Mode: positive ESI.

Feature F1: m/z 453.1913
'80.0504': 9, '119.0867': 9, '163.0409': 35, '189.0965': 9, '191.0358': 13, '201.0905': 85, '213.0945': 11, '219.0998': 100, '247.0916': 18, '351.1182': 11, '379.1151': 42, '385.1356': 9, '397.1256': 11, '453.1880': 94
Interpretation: The ion is C26H29O7+. (p = 0.94). RT = 406 s.
Fragment ions: 119.0867 C9H11+; 191.0358 C10H7O4+; 201.0905 C13H13O2+; 219.0998 C13H15O3+; 379.1151 C22H19O6+ (C4H10O lost); 397.1256 C22H21O7+ (C4H8 lost); 453.1880 C26H29O7+ (precursor)

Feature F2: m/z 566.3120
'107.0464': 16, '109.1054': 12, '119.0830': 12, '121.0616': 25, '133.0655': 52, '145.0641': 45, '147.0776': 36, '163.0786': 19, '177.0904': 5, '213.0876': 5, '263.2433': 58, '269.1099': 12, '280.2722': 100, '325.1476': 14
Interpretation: No confident match or formula. RT = 411 s

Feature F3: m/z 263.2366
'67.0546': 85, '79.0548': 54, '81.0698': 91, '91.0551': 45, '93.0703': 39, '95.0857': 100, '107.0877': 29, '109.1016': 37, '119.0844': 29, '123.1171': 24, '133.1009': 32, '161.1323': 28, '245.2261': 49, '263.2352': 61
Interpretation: The ion is C18H31O+. (p = 1.00). RT = 408 s.
Fragment ions: 67.0546 C5H7+; 79.0548 C6H7+; 81.0698 C6H9+; 91.0551 C7H7+; 93.0703 C7H9+; 95.0857 C7H11+; 109.1016 C8H13+; 119.0844 C9H11+; 123.1171 C9H15+; 133.1009 C10H13+; 161.1323 C12H17+; 245.2261 C18H29+ (H2O lost); 263.2352 C18H31O+ (precursor)

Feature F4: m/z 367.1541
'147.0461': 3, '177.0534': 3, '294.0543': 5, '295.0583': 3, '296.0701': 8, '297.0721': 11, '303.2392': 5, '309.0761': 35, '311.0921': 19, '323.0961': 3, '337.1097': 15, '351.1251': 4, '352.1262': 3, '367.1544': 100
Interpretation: C22H23O5+; most likely C22H22O5 as [M+H]+. No structure assigned. (p = 0.96). RT = 414 s.
Fragment ions: 177.0534 C10H9O3+; 295.0583 C17H11O5+ (C5H12 lost); 309.0761 C18H13O5+ (C4H10 lost); 311.0921 C18H15O5+ (C4H8 lost); 337.1097 C20H17O5+ (C2H6 lost); 351.1251 C21H19O5+ (CH4 lost); 367.1544 C22H23O5+ (precursor)

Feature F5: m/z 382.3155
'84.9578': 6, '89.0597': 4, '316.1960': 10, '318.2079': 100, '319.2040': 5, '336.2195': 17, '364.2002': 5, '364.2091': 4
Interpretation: No confident match or formula. RT = 410 s

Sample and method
Source given for the study: unidentified soil organisms
Mass spectrometer: TripleTOF 5600
Method: positive mode, TripleTOF 5600
Material: soil
Project: Nitrogen deposition soil samples
Tags: untargeted soil metabolomics
MassIVE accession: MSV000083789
